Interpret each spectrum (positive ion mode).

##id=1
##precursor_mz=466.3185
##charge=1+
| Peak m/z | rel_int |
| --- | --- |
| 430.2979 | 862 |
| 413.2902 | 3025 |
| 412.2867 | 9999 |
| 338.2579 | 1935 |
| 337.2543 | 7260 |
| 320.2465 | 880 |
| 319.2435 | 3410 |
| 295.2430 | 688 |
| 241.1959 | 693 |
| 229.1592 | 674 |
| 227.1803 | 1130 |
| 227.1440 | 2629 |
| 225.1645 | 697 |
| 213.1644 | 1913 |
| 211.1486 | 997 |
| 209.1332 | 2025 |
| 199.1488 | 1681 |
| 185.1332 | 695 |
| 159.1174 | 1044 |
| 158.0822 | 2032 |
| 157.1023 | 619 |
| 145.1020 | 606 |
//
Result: [M+H]+, C26H43NO6, CC(CCC(=O)NCC(=O)O)C1CCC2C3C(O)CC4CC(O)CCC4(C)C3CC(O)C12C, glycocholic acid [level 2] Alternative with the same formula: glycohyocholic acid (CC(CCC(=O)NCC(=O)O)C1CCC2C3C(O)C(O)C4CC(O)CCC4(C)C3CCC12C). (Steroids and steroid derivatives). It comes off at 4.8 min.
Assigned peaks: 145.1020: C11H13+ | 157.1023: C12H13+ | 158.0822: C7H12NO3+ | 159.1174: C12H15+ | 185.1332: C14H17+ | 199.1488: C15H19+ | 209.1332: C16H17+ | 211.1486: C16H19+ | 213.1644: C16H21+ | 225.1645: C17H21+ | 227.1440: C16H19O+ | 227.1803: C17H23+ | 229.1592: C16H21O+ | 241.1959: C18H25+ | 319.2435: C24H31+ (C2H13NO6 lost) | 337.2543: C24H33O+ (C2H11NO5 lost) | 412.2867: C26H38NO3+ (3 H2O lost)

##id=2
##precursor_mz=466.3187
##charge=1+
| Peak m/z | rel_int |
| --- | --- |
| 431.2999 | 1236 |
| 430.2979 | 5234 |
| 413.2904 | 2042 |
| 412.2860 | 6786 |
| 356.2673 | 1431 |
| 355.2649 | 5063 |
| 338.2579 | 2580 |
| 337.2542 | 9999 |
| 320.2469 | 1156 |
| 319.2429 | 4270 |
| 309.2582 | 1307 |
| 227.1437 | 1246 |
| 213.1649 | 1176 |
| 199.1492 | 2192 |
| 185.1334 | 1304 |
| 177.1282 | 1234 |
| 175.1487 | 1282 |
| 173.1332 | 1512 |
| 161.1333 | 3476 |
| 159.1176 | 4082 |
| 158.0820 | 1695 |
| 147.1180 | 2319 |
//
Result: [M+H]+ of glycohyocholic acid (C26H43NO6); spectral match. CC(CCC(=O)NCC(=O)O)C1CCC2C3C(O)C(O)C4CC(O)CCC4(C)C3CCC12C. (Lipids and lipid-like molecules / Steroids and steroid derivatives). It comes off at 4.6 min.
Assigned peaks: 147.1180: C11H15+ | 158.0820: C7H12NO3+ | 159.1176: C12H15+ | 161.1333: C12H17+ | 173.1332: C13H17+ | 175.1487: C13H19+ | 177.1282: C12H17O+ | 185.1334: C14H17+ | 199.1492: C15H19+ | 213.1649: C16H21+ | 227.1437: C16H19O+ | 309.2582: C23H33+ (C3H11NO6 lost) | 319.2429: C24H31+ (C2H13NO6 lost) | 337.2542: C24H33O+ (C2H11NO5 lost) | 355.2649: C24H35O2+ (C2H9NO4 lost) | 412.2860: C26H38NO3+ (3 H2O lost) | 430.2979: C26H40NO4+ (2 H2O lost)

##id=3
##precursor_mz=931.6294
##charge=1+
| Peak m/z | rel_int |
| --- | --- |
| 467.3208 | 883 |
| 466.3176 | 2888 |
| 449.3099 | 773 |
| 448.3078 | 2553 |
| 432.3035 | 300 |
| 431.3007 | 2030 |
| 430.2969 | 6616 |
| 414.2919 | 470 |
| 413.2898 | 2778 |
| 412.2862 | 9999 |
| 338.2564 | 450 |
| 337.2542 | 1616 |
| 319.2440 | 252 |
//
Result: Composition C52H87N2O12+; not identified further. Class: Steroids and steroid derivatives. Confidence 1.00. It comes off at 4.8 min.
Assigned peaks: 337.2542: C24H33O+ | 412.2862: C26H38NO3+ | 430.2969: C26H40NO4+ | 448.3078: C26H42NO5+ | 466.3176: C26H44NO6+
Candidates for C26H43NO6 [2M+H]+, with the chance of each: glycocholic acid, CC(CCC(=O)NCC(=O)O)C1CCC2C3C(O)CC4CC(O)CCC4(C)C3CC(O)C12C (30%) | other (70%)

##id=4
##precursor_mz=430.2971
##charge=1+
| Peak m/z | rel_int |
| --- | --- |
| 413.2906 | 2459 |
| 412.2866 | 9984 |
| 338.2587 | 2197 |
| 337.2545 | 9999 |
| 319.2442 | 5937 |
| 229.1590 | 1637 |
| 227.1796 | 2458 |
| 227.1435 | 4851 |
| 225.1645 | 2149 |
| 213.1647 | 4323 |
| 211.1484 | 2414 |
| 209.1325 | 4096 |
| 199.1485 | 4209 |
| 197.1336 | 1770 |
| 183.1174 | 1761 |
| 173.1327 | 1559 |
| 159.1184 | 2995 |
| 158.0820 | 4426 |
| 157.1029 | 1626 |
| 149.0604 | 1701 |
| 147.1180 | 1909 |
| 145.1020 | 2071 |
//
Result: Composition C26H40NO4+; not identified further. Class: Steroids and steroid derivatives. Confidence 1.00. It comes off at 4.8 min.
Assigned peaks: 145.1020: C11H13+ | 147.1180: C11H15+ | 149.0604: C9H9O2+ | 157.1029: C12H13+ | 158.0820: C7H12NO3+ | 159.1184: C12H15+ | 173.1327: C13H17+ | 183.1174: C14H15+ | 197.1336: C15H17+ | 199.1485: C15H19+ | 209.1325: C16H17+ | 211.1484: C16H19+ | 213.1647: C16H21+ | 225.1645: C17H21+ | 227.1435: C16H19O+ | 227.1796: C17H23+ | 229.1590: C16H21O+ | 319.2442: C24H31+ (C2H9NO4 lost) | 337.2545: C24H33O+ (C2H7NO3 lost) | 412.2866: C26H38NO3+ (H2O lost)

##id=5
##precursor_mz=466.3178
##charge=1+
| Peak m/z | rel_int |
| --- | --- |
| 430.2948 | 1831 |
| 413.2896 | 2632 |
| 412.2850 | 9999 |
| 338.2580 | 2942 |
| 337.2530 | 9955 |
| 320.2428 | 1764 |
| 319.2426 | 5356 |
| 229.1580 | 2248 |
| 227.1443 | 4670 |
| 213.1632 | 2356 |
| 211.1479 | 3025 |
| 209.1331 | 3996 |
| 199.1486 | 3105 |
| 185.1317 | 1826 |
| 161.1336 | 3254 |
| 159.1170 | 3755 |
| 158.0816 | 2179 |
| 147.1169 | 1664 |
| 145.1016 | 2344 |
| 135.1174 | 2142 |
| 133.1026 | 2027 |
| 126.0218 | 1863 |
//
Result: Level 2: glycocholic acid | C26H43NO6 | [M+H]+ | CC(CCC(=O)NCC(=O)O)C1CCC2C3C(O)CC4CC(O)CCC4(C)C3CC(O)C12C Alternative with the same formula: glycohyocholic acid (CC(CCC(=O)NCC(=O)O)C1CCC2C3C(O)C(O)C4CC(O)CCC4(C)C3CCC12C). Compound class: Lipids and lipid-like molecules > Steroids and steroid derivatives. It comes off at 4.4 min.
Assigned peaks: 133.1026: C10H13+ | 135.1174: C10H15+ | 145.1016: C11H13+ | 147.1169: C11H15+ | 158.0816: C7H12NO3+ | 159.1170: C12H15+ | 161.1336: C12H17+ | 185.1317: C14H17+ | 199.1486: C15H19+ | 209.1331: C16H17+ | 211.1479: C16H19+ | 213.1632: C16H21+ | 227.1443: C16H19O+ | 229.1580: C16H21O+ | 319.2426: C24H31+ (C2H13NO6 lost) | 320.2428: C16H34NO5+ (C10H10O lost) | 337.2530: C24H33O+ (C2H11NO5 lost) | 412.2850: C26H38NO3+ (3 H2O lost)

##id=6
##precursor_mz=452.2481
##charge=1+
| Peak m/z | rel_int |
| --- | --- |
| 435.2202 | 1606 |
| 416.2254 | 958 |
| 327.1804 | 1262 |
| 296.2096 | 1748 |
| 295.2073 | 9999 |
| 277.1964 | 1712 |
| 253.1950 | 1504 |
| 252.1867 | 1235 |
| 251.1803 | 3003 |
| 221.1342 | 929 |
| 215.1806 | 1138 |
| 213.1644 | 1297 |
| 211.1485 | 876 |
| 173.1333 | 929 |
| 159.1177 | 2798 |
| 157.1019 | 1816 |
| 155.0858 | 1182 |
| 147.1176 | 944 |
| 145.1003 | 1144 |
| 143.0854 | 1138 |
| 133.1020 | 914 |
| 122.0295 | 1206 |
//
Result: Ion formula probably C24H38NO5S+. Class: Steroids and steroid derivatives. Confidence 0.75. It comes off at 4.5 min.
Assigned peaks: 133.1020: C10H13+ | 143.0854: C11H11+ | 145.1003: C11H13+ | 147.1176: C11H15+ | 155.0858: C12H11+ | 157.1019: C12H13+ | 159.1177: C12H15+ | 173.1333: C13H17+ | 211.1485: C16H19+ | 213.1644: C16H21+ | 215.1806: C16H23+ | 221.1342: C17H17+ | 251.1803: C19H23+ | 253.1950: C19H25+ (C5H13NO5S lost) | 277.1964: C21H25+ (C3H13NO5S lost) | 295.2073: C21H27O+ (C3H11NO4S lost) | 327.1804: C21H27OS+ (C3H11NO4 lost) | 416.2254: C24H34NO3S+ (2 H2O lost) | 435.2202: C24H35O5S+ (NH3 lost)

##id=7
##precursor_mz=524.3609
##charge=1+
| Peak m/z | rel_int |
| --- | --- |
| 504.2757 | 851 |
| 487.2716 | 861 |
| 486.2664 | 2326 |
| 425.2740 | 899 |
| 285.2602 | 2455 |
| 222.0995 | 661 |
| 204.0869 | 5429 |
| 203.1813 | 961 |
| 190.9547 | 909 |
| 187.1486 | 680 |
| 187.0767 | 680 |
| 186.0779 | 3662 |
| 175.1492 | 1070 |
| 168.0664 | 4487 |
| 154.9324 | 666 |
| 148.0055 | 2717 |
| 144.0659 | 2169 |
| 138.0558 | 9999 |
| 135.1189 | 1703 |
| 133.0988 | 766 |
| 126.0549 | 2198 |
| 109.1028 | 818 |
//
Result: C29H50NO7+; most likely C29H49NO7 as [M+H]+. No structure assigned. Confidence 0.93. It comes off at 4.9 min.
Assigned peaks: 109.1028: C8H13+ | 126.0549: C6H8NO2+ | 138.0558: C7H8NO2+ | 144.0659: C6H10NO3+ | 168.0664: C8H10NO3+ | 175.1492: C13H19+ | 186.0779: C8H12NO4+ | 187.0767: C12H11O2+ | 187.1486: C14H19+ | 203.1813: C15H23+ | 204.0869: C8H14NO5+ | 222.0995: C8H16NO6+ | 285.2602: C21H33+
Candidates for C29H49NO7 [M+H]+, with the chance of each: CC(=O)NC1C(OC(C)C2CCC3C4CCC5CC(O)CCC5(C)C4CCC23C)OC(CO)C(O)C1O (in silico) (8%) | CC(=O)NC1C(OC2CCC3(C)C(CCC4C3CCC3(C)C(C(C)O)CCC43)C2)OC(CO)C(O)C1O (in silico) (8%) | other (84%)

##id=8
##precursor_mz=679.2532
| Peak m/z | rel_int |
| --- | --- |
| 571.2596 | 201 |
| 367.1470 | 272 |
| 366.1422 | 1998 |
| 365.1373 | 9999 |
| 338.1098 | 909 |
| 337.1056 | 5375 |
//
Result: Not annotated. It comes off at 5.0 min.

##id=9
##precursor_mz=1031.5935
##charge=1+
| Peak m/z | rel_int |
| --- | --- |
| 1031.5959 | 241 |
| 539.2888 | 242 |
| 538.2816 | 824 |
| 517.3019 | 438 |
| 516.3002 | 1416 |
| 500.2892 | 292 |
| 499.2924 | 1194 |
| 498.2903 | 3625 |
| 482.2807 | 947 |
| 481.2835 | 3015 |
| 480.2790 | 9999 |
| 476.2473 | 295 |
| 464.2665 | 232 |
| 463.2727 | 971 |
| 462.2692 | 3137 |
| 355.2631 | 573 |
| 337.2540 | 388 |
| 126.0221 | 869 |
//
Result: Composition C52H91N2O14S2+; not identified further. Class: Steroids and steroid derivatives. Confidence 1.00. It comes off at 4.3 min.
Assigned peaks: 126.0221: C2H8NO3S+ | 1031.5959: precursor

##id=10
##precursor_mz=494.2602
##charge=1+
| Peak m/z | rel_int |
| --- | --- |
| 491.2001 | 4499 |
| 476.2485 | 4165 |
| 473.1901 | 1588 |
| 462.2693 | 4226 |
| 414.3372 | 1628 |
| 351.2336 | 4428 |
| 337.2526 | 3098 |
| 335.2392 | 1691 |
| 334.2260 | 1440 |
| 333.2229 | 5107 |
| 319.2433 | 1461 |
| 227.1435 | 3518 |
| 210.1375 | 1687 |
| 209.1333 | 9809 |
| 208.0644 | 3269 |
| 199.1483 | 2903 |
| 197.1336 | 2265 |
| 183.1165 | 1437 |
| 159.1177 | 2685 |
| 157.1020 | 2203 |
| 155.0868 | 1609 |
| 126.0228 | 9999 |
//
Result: Ion formula probably C26H40NO6S+. Another ion of the same compound would help confirm this. Confidence 0.76. It comes off at 4.4 min.
Assigned peaks: 126.0228: C2H8NO3S+ | 155.0868: C12H11+ | 157.1020: C12H13+ | 159.1177: C12H15+ | 183.1165: C14H15+ | 197.1336: C15H17+ | 199.1483: C15H19+ | 208.0644: C7H14NO4S+ | 209.1333: C16H17+ | 227.1435: C16H19O+ | 319.2433: C24H31+ (C2H9NO6S lost) | 333.2229: C24H29O+ (C2H11NO5S lost) | 337.2526: C24H33O+ (C2H7NO5S lost) | 476.2485: C26H38NO5S+ (H2O lost)

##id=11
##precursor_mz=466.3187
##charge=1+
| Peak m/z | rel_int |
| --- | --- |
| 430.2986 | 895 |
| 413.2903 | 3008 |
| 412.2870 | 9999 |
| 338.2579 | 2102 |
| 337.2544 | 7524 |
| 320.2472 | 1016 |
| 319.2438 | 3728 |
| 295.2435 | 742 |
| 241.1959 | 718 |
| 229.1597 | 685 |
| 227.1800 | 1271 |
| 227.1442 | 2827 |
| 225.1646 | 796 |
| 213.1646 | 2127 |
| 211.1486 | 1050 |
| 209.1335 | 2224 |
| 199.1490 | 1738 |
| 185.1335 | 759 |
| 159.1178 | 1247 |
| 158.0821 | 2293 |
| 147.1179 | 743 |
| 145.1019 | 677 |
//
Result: Level 2: glycocholic acid | C26H43NO6 | [M+H]+ | CC(CCC(=O)NCC(=O)O)C1CCC2C3C(O)CC4CC(O)CCC4(C)C3CC(O)C12C A positional isomer or stereoisomer could give the same spectrum. Compound class: Steroids and steroid derivatives. It comes off at 4.8 min.
Assigned peaks: 145.1019: C11H13+ | 147.1179: C11H15+ | 158.0821: C7H12NO3+ | 159.1178: C12H15+ | 185.1335: C14H17+ | 199.1490: C15H19+ | 209.1335: C16H17+ | 211.1486: C16H19+ | 213.1646: C16H21+ | 225.1646: C17H21+ | 227.1442: C16H19O+ | 227.1800: C17H23+ | 229.1597: C16H21O+ | 241.1959: C18H25+ | 319.2438: C24H31+ (C2H13NO6 lost) | 337.2544: C24H33O+ (C2H11NO5 lost) | 412.2870: C26H38NO3+ (3 H2O lost)

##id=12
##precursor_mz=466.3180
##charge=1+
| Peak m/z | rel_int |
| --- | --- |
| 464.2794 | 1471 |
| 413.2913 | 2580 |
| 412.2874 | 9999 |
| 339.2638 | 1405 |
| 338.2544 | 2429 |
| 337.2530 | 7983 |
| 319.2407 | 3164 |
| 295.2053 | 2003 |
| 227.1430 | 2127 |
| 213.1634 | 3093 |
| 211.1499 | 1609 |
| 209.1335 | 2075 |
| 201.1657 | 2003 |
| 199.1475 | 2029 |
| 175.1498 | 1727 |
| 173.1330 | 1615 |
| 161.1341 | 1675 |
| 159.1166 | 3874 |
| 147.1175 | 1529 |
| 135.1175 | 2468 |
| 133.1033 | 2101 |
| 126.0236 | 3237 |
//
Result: Formula C26H43NO6, ion [M+H]+. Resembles glycocholic acid (C12CC(O)CCC1(C)C1CC(O)C3(C)C(C(C)CCC(=O)NCC(=O)O)CCC3C1C(O)C2) but not peak for peak; possibly an isomer. Could also be glycohyocholic acid (CC(CCC(=O)NCC(=O)O)C1CCC2C3C(O)C(O)C4CC(O)CCC4(C)C3CCC12C). (Lipids and lipid-like molecules > Steroids and steroid derivatives). It comes off at 4.9 min.
Assigned peaks: 135.1175: C10H15+ | 147.1175: C11H15+ | 159.1166: C12H15+ | 161.1341: C12H17+ | 173.1330: C13H17+ | 199.1475: C15H19+ | 201.1657: C15H21+ | 209.1335: C16H17+ | 211.1499: C16H19+ | 213.1634: C16H21+ | 227.1430: C16H19O+ | 319.2407: C24H31+ (C2H13NO6 lost) | 337.2530: C24H33O+ (C2H11NO5 lost) | 412.2874: C26H38NO3+ (3 H2O lost)

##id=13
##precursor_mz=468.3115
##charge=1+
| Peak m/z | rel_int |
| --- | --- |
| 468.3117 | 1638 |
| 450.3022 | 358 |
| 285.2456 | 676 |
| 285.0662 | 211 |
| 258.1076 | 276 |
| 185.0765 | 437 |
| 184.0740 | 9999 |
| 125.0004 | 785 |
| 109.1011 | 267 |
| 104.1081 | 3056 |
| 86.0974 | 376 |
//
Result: [M+H]+ of LPC 14:0, C22H46NO7P (rule-based lipid annotation). Branching and the place of the chain on the backbone are not determined. It comes off at 5.9 min.
Assigned peaks: 104.1081: C5H14NO+ | 125.0004: C2H6O4P+ | 184.0740: C5H15NO4P+ | 468.3117: precursor

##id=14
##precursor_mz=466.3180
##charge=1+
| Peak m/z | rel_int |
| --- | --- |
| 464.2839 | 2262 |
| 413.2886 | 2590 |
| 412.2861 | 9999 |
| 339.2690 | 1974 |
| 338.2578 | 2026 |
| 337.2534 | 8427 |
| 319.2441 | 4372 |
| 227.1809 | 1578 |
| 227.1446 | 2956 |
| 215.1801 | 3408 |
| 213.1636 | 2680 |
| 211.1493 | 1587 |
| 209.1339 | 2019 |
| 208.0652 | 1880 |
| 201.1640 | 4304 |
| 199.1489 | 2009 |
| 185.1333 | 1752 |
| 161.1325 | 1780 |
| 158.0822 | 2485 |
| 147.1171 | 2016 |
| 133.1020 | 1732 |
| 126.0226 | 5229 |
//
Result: [M+H]+ of C26H43NO6: glycocholic acid, CC(CCC(=O)NCC(=O)O)C1CCC2C3C(O)CC4CC(O)CCC4(C)C3CC(O)C12C, or an isomer much like it. Class: Steroids and steroid derivatives. Confidence 0.98. It comes off at 4.9 min.
Assigned peaks: 133.1020: C10H13+ | 147.1171: C11H15+ | 158.0822: C7H12NO3+ | 161.1325: C12H17+ | 185.1333: C14H17+ | 199.1489: C15H19+ | 201.1640: C15H21+ | 209.1339: C16H17+ | 211.1493: C16H19+ | 213.1636: C16H21+ | 215.1801: C16H23+ | 227.1446: C16H19O+ | 227.1809: C17H23+ | 319.2441: C24H31+ (C2H13NO6 lost) | 337.2534: C24H33O+ (C2H11NO5 lost) | 339.2690: C24H35O+ (C2H9NO5 lost) | 412.2861: C26H38NO3+ (3 H2O lost)
Candidates for C26H43NO6 [M+H]+, with the chance of each: glycocholic acid, CC(CCC(=O)NCC(=O)O)C1CCC2C3C(O)CC4CC(O)CCC4(C)C3CC(O)C12C (48%) | CC(CCC(=O)NCC(=O)O)C1CCC2C3(O)CCC4CC(O)CCC4(C)C3CC(O)C12C (14%) | glycohyocholic acid, CC(CCC(=O)NCC(=O)O)C1CCC2C3C(O)C(O)C4CC(O)CCC4(C)C3CCC12C (4%) | CC(CCC(=O)NCC(=O)O)C1CCC2C3CC(O)C4CC(O)CCC4(C)C3CC(O)C12C (4%) | other (30%)

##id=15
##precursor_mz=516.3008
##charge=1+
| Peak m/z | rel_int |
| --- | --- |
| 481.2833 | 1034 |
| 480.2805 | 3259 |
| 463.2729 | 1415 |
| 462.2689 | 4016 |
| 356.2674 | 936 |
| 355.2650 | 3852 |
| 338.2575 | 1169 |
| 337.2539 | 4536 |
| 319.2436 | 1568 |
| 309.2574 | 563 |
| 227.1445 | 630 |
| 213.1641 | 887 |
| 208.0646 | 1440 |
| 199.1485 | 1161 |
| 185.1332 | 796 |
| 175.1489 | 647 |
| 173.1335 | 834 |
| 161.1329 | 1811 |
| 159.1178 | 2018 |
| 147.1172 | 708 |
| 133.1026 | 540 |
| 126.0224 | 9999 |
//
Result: Level 2: taurohyocholic acid | C26H45NO7S | [M+H]+ | CC(CCC(=O)NCCS(=O)(=O)O)C1CCC2C3C(O)C(O)C4CC(O)CCC4(C)C3CCC12C Regioisomers cannot be ruled out by MS2. Compound class: Lipids and lipid-like molecules > Steroids and steroid derivatives. It comes off at 4.3 min.
Assigned peaks: 126.0224: C2H8NO3S+ | 133.1026: C10H13+ | 147.1172: C11H15+ | 159.1178: C12H15+ | 161.1329: C12H17+ | 173.1335: C13H17+ | 175.1489: C13H19+ | 185.1332: C14H17+ | 199.1485: C15H19+ | 208.0646: C7H14NO4S+ | 213.1641: C16H21+ | 227.1445: C16H19O+ | 309.2574: C23H33+ | 319.2436: C24H31+ (C2H15NO7S lost) | 337.2539: C24H33O+ (C2H13NO6S lost) | 462.2689: C26H40NO4S+ (3 H2O lost) | 480.2805: C26H42NO5S+ (2 H2O lost)

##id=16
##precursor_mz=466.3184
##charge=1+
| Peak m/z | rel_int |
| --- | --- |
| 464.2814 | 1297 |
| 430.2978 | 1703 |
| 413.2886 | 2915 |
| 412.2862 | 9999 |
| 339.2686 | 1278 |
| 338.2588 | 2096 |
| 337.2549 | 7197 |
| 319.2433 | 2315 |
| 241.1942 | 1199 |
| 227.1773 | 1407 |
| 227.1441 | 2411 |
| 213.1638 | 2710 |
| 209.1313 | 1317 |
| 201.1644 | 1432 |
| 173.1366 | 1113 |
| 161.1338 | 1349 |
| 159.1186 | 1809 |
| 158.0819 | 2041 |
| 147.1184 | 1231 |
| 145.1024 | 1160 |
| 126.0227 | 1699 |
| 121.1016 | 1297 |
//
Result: Level 3: C26H43NO6 | [M+H]+ | glycocholic acid or isomer | CC(CCC(=O)NCC(=O)O)C1CCC2C3C(O)CC4CC(O)CCC4(C)C3CC(O)C12C The spectrum does not separate it from glycohyocholic acid (CC(CCC(=O)NCC(=O)O)C1CCC2C3C(O)C(O)C4CC(O)CCC4(C)C3CCC12C). Class: Steroids and steroid derivatives. It comes off at 4.9 min.
Assigned peaks: 121.1016: C9H13+ | 145.1024: C11H13+ | 147.1184: C11H15+ | 158.0819: C7H12NO3+ | 159.1186: C12H15+ | 161.1338: C12H17+ | 213.1638: C16H21+ | 227.1441: C16H19O+ | 241.1942: C18H25+ | 319.2433: C24H31+ (C2H13NO6 lost) | 337.2549: C24H33O+ (C2H11NO5 lost) | 412.2862: C26H38NO3+ (3 H2O lost) | 430.2978: C26H40NO4+ (2 H2O lost)

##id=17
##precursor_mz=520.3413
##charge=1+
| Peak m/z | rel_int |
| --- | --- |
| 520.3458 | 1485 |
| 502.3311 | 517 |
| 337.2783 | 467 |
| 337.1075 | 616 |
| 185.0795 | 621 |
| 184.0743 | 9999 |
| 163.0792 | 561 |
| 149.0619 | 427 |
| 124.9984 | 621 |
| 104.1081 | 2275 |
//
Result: Level 3: LPC 18:2 | C26H50NO7P | [M+H]+. The chain is known only by its carbons and double bonds. It comes off at 6.4 min.
Assigned peaks: 104.1081: C5H14NO+ | 184.0743: C5H15NO4P+ | 502.3311: C26H49NO6P+ (H2O lost) | 520.3458: precursor

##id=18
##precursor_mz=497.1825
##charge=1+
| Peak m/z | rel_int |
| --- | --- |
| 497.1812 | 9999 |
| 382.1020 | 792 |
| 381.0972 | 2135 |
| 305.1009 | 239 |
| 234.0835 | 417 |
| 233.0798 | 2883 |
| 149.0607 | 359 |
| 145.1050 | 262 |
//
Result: C25H30NaO9+; most likely C25H30O9 as [M+Na]+. No structure assigned. Class: Benzene and substituted derivatives. Confidence 0.92. It comes off at 5.7 min.
Assigned peaks: 149.0607: C9H9O2+ | 381.0972: C19H18NaO7+ (C6H12O2 lost) | 497.1812: precursor

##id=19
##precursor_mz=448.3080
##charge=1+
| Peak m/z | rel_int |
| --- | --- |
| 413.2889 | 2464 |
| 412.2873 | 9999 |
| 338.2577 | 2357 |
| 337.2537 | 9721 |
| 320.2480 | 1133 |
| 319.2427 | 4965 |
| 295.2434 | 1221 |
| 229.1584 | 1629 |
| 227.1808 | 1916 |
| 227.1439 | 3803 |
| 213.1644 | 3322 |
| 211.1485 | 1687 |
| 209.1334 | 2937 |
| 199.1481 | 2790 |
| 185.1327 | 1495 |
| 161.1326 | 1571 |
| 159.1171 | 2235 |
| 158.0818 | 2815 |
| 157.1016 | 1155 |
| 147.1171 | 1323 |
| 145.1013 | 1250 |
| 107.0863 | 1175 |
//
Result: Composition C26H42NO5+; not identified further. Class: Steroids and steroid derivatives. Confidence 1.00. It comes off at 4.8 min.
Assigned peaks: 107.0863: C8H11+ | 145.1013: C11H13+ | 147.1171: C11H15+ | 157.1016: C12H13+ | 158.0818: C7H12NO3+ | 159.1171: C12H15+ | 161.1326: C12H17+ | 185.1327: C14H17+ | 199.1481: C15H19+ | 209.1334: C16H17+ | 211.1485: C16H19+ | 213.1644: C16H21+ | 227.1439: C16H19O+ | 227.1808: C17H23+ | 229.1584: C16H21O+ | 295.2434: C22H31+ (C4H11NO5 lost) | 319.2427: C24H31+ (C2H11NO5 lost) | 337.2537: C24H33O+ (C2H9NO4 lost) | 412.2873: C26H38NO3+ (2 H2O lost)

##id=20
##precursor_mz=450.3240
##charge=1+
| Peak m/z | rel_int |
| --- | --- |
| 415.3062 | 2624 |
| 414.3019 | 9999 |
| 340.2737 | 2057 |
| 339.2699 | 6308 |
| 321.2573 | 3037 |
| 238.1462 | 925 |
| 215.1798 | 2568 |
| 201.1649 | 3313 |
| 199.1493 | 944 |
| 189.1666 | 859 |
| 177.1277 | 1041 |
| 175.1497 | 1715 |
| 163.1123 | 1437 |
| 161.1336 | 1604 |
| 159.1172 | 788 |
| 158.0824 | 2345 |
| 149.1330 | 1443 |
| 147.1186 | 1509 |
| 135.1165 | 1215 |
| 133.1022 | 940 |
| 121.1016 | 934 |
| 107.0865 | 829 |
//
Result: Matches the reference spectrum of Glycoursodeoxycholic acid. Formula C26H43NO5, ion [M+H]+, structure CC(CCC(=O)NCC(=O)O)C1CCC2C3C(O)CC4CC(O)CCC4(C)C3CCC12C. The spectrum does not separate it from glycodeoxycholic acid (CC(CCC(=O)NCC(=O)O)C1CCC2C3CCC4CC(O)CCC4(C)C3CC(O)C12C). (Steroids and steroid derivatives). It comes off at 5.3 min.
Assigned peaks: 107.0865: C8H11+ | 121.1016: C9H13+ | 133.1022: C10H13+ | 135.1165: C10H15+ | 147.1186: C11H15+ | 149.1330: C11H17+ | 158.0824: C7H12NO3+ | 159.1172: C12H15+ | 161.1336: C12H17+ | 163.1123: C11H15O+ | 175.1497: C13H19+ | 177.1277: C12H17O+ | 199.1493: C15H19+ | 201.1649: C15H21+ | 215.1798: C16H23+ | 238.1462: C13H20NO3+ | 321.2573: C24H33+ (C2H11NO5 lost) | 339.2699: C24H35O+ (C2H9NO4 lost) | 414.3019: C26H40NO3+ (2 H2O lost)

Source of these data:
Organism: Homo sapiens
Mass spectrometer: maXis
Study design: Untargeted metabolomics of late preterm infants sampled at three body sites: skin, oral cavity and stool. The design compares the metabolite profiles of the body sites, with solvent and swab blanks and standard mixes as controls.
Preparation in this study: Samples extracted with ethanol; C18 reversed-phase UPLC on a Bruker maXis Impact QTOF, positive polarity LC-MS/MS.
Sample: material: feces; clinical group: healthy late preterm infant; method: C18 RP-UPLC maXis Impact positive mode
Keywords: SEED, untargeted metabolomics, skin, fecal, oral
